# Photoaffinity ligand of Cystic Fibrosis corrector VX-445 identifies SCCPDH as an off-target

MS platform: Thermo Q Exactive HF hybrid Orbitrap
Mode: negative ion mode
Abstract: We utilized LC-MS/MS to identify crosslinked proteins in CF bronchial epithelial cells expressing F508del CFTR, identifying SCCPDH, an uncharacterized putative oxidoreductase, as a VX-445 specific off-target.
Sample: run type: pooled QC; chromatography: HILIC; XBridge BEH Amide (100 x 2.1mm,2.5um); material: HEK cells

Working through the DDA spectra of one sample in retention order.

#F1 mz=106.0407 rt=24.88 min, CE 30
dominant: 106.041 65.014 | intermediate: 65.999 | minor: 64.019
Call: Ion C5H4N3-, likely [M-H]- of C5H5N3; structure open. Estimated probability 0.95.
Peaks: 106.041: precursor | 65.014: C3HN2- (loss of C2H3N) | 64.019: C4H2N- (loss of CH2N2)

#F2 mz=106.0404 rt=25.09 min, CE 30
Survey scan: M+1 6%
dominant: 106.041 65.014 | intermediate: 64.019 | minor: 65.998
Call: Ion C5H4N3-, likely [M-H]- of C5H5N3; structure open. Estimated probability 0.95.
Peaks: 106.041: precursor | 65.014: C3HN2- (loss of C2H3N) | 64.019: C4H2N- (loss of CH2N2)

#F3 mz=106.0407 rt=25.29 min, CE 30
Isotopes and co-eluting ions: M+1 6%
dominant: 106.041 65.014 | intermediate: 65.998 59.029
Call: Ion C5H4N3-, likely [M-H]- of C5H5N3; structure open. Estimated probability 0.94.
Peaks: 106.041: precursor | 65.014: C3HN2- (loss of C2H3N)

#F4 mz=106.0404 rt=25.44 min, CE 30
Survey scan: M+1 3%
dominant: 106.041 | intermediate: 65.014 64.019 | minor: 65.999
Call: Ion C5H4N3-, likely [M-H]- of C5H5N3; structure open. Estimated probability 0.95.
Peaks: 106.041: precursor | 65.014: C3HN2- (loss of C2H3N) | 64.019: C4H2N- (loss of CH2N2)

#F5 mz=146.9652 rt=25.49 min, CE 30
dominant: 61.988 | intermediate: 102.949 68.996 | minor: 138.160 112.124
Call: Not annotated.

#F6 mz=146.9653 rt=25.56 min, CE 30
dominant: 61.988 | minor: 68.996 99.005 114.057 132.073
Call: Unassigned.

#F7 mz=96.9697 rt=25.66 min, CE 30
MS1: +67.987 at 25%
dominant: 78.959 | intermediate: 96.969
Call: Ion formula CH2ClO3-; adduct and structure open. Estimated probability 0.94.
Peaks: 96.969: precursor | 78.959: CClO2- (loss of H2O)
Possible structures for CH3ClO3 [M-H]- (probability): chloromethanetriol, OC(O)(O)Cl (0.33) | not listed (0.67)

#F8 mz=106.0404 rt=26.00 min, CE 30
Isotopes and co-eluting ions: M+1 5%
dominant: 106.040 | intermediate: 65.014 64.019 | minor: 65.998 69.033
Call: Ion C5H4N3-, likely [M-H]- of C5H5N3; structure open. Estimated probability 0.95.
Peaks: 106.040: precursor | 65.014: C3HN2- (loss of C2H3N) | 64.019: C4H2N- (loss of CH2N2)

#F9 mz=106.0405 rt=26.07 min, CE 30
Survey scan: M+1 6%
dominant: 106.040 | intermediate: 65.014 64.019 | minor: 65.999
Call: Ion C5H4N3-, likely [M-H]- of C5H5N3; structure open. Estimated probability 0.95.
Peaks: 106.040: precursor | 65.014: C3HN2- (loss of C2H3N) | 64.019: C4H2N- (loss of CH2N2)

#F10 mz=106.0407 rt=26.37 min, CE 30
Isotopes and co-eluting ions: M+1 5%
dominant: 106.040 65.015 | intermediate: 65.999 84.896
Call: Ion C5H4N3-, likely [M-H]- of C5H5N3; structure open. Estimated probability 0.94.
Peaks: 106.040: precursor | 65.015: C3HN2- (loss of C2H3N)

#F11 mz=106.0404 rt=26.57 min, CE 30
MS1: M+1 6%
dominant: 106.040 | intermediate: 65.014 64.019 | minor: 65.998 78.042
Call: Ion C5H4N3-, likely [M-H]- of C5H5N3; structure open. Estimated probability 0.97.
Peaks: 106.040: precursor | 65.014: C3HN2- (loss of C2H3N) | 64.019: C4H2N- (loss of CH2N2)

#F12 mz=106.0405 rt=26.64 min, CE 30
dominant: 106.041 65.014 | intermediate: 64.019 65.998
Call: Ion C5H4N3-, likely [M-H]- of C5H5N3; structure open. Estimated probability 0.95.
Peaks: 106.041: precursor | 65.014: C3HN2- (loss of C2H3N) | 64.019: C4H2N- (loss of CH2N2)

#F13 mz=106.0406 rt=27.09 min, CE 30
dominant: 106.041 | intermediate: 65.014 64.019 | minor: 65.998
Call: Ion C5H4N3-, likely [M-H]- of C5H5N3; structure open. Estimated probability 0.95.
Peaks: 106.041: precursor | 65.014: C3HN2- (loss of C2H3N) | 64.019: C4H2N- (loss of CH2N2)

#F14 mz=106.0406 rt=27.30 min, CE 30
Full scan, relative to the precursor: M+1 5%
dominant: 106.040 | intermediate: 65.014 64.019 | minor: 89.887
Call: Ion C5H4N3-, likely [M-H]- of C5H5N3; structure open. Estimated probability 0.95.
Peaks: 106.040: precursor | 65.014: C3HN2- (loss of C2H3N) | 64.019: C4H2N- (loss of CH2N2)

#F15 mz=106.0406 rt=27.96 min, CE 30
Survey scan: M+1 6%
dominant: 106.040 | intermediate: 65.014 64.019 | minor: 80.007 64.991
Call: Ion C5H4N3-, likely [M-H]- of C5H5N3; structure open. Estimated probability 0.92.
Peaks: 106.040: precursor | 65.014: C3HN2- (loss of C2H3N) | 64.019: C4H2N- (loss of CH2N2)

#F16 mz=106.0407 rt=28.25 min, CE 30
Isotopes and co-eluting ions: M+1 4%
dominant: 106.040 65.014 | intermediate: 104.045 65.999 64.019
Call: Ion C5H4N3-, likely [M-H]- of C5H5N3; structure open. Estimated probability 0.94.
Peaks: 106.040: precursor | 65.014: C3HN2- (loss of C2H3N) | 64.019: C4H2N- (loss of CH2N2)

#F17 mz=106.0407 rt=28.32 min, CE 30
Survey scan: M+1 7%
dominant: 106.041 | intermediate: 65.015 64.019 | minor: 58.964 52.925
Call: Ion C5H4N3-, likely [M-H]- of C5H5N3; structure open. Estimated probability 0.99.
Peaks: 106.041: precursor | 65.015: C3HN2- (loss of C2H3N) | 64.019: C4H2N- (loss of CH2N2)

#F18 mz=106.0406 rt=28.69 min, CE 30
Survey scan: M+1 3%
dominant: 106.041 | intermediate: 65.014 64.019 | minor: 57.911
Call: Ion C5H4N3-, likely [M-H]- of C5H5N3; structure open. Estimated probability 0.94.
Peaks: 106.041: precursor | 65.014: C3HN2- (loss of C2H3N) | 64.019: C4H2N- (loss of CH2N2)
Possible structures for C5H5N3 [M-H]- (probability): 5H-imidazo[1,2-b]pyrazole, c1cn2[nH]ccc2n1 (0.10) | not listed (0.90)

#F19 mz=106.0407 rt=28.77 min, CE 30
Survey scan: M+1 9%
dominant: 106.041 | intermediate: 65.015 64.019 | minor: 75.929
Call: Ion C5H4N3-, likely [M-H]- of C5H5N3; structure open. Estimated probability 0.94.
Peaks: 106.041: precursor | 65.015: C3HN2- (loss of C2H3N) | 64.019: C4H2N- (loss of CH2N2)
Possible structures for C5H5N3 [M-H]- (probability): 5H-imidazo[1,2-b]pyrazole, c1cn2[nH]ccc2n1 (0.11) | not listed (0.89)

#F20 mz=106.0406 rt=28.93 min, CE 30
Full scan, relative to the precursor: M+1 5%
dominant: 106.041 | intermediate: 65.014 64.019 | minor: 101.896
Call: Ion C5H4N3-, likely [M-H]- of C5H5N3; structure open. Estimated probability 0.95.
Peaks: 106.041: precursor | 65.014: C3HN2- (loss of C2H3N) | 64.019: C4H2N- (loss of CH2N2)

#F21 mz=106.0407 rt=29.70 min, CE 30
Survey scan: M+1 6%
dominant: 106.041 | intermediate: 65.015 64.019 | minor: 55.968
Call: Ion C5H4N3-, likely [M-H]- of C5H5N3; structure open. Estimated probability 0.95.
Peaks: 106.041: precursor | 65.015: C3HN2- (loss of C2H3N) | 64.019: C4H2N- (loss of CH2N2)
